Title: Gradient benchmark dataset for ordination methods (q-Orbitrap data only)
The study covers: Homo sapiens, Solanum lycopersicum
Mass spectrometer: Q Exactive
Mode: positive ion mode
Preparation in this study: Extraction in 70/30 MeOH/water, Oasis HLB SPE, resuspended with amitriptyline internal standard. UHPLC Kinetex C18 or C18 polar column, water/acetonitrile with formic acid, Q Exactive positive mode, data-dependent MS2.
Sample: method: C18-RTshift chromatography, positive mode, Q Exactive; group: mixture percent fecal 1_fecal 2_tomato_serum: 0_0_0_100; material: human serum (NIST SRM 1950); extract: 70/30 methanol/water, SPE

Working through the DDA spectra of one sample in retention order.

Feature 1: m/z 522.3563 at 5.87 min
71.073  2; 81.070  1; 83.086  1; 86.097  35 = C5H12N+; 95.086  1; 104.107  96 = C5H14NO+; 125.000  17 = C2H6O4P+; 184.074  100 = C5H15NO4P+; 258.110  1; 339.290  1
504.345  8 = C26H51NO6P+ loss of H2O; 522.355  21 = C26H53NO7P+ precursor
Identity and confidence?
LPC 18:1, C26H52NO7P, [M+H]+; lysophosphatidylcholine by its class-specific fragments. The chain is known only by its carbons and double bonds.

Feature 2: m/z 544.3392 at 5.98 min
86.097  15 = C5H12N+; 104.107  100 = C5H14NO+; 146.982  13 = C2H5NaO4P+; 184.074  10; 270.949  5; 373.930  5; 392.434  5; 485.266  34 = C23H43NaO7P+ loss of C3H9N; 511.401  5; 544.338  9 = C26H52NNaO7P+ precursor
Which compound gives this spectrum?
C26H52NNaO7P+; most likely C26H52NO7P as [M+Na]+. No structure assigned.

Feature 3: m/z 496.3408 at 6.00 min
71.073  2; 86.097  32 = C5H12N+; 98.984  1; 104.107  82 = C5H14NO+; 125.000  14 = C2H6O4P+; 184.074  100 = C5H15NO4P+; 313.274  2; 478.330  8 = C24H49NO6P+ loss of H2O; 496.340  20 = C24H51NO7P+ precursor
Which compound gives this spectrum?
Level 3: LPC 16:0 | C24H50NO7P | [M+H]+. Branching and the place of the chain on the backbone are not determined.

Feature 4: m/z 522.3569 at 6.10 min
71.073  2; 86.097  33 = C5H12N+; 98.984  1; 104.107  88 = C5H14NO+; 125.000  18 = C2H6O4P+; 184.074  100 = C5H15NO4P+; 190.188  1; 339.288  1; 504.346  9 = C26H51NO6P+ loss of H2O; 522.355  21 = C26H53NO7P+ precursor
What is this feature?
Level 3: LPC 18:1 | C26H52NO7P | [M+H]+.

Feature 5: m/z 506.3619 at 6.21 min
86.097  64 = C5H12N+; 104.107  100 = C5H14NO+; 125.000  44 = C2H6O4P+; 174.998  5; 181.026  12 = C5H10O5P+; 184.074  27 = C5H15NO4P+; 240.100  8 = C8H19NO5P+; 312.997  6; 319.383  6; 506.361  77 = C26H53NO6P+ precursor
Annotation?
Lipid LPC O-18:2 (C26H52NO6P, [M+H]+); chains and positions are not fixed.

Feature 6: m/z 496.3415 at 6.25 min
71.073  2; 71.086  1; 86.097  36 = C5H12N+; 98.984  1; 104.107  85 = C5H14NO+; 125.000  15 = C2H6O4P+; 184.074  100 = C5H15NO4P+; 224.276  1; 313.273  3; 325.883  1
385.470  1; 419.255  1; 478.332  6; 496.340  19 = C24H51NO7P+ precursor
Best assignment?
LPC 16:0, C24H50NO7P, [M+H]+; lysophosphatidylcholine by its class-specific fragments. Branching and the place of the chain on the backbone are not determined.

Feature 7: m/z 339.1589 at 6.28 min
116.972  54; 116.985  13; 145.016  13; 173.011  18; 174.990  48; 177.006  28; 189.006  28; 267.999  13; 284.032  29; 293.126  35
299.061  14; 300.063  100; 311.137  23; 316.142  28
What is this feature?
No annotation.

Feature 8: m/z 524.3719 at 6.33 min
71.073  1; 86.097  23 = C5H12N+; 104.107  3; 125.000  14 = C2H6O4P+; 184.074  100 = C5H15NO4P+; 524.372  2 = C26H55NO7P+ precursor
What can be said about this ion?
Fragments are those of a lysophosphatidylcholine. Mass fits LPC 18:0, C26H54NO7P, as [M+H]+. The spectrum gives chain length, not branching or attachment site.

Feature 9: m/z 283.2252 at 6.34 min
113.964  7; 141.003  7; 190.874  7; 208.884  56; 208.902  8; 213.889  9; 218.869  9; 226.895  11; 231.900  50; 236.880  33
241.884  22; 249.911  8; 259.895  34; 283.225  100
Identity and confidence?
Not annotated.

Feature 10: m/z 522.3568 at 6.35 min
71.073  3; 85.024  3; 86.097  33 = C5H12N+; 104.107  79 = C5H14NO+; 125.000  20 = C2H6O4P+; 144.034  3; 183.903  3; 184.074  100 = C5H15NO4P+; 407.772  3; 455.297  3
480.319  3; 504.347  3; 522.357  21 = C26H53NO7P+ precursor
What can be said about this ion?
Lipid: LPC 18:1 (C26H52NO7P, [M+H]+).

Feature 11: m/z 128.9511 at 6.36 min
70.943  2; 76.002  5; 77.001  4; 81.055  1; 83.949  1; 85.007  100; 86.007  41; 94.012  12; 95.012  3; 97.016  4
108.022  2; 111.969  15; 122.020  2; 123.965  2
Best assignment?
Not annotated.

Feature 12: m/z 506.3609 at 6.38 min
71.073  7; 86.097  76 = C5H12N+; 104.107  11 = C5H14NO+; 125.000  24 = C2H6O4P+; 163.016  21 = C5H8O4P+; 184.074  12 = C5H15NO4P+; 287.147  6; 506.361  100 = C26H53NO6P+ precursor
Annotation?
Ion formula C26H53NO6P+; adduct and structure open.
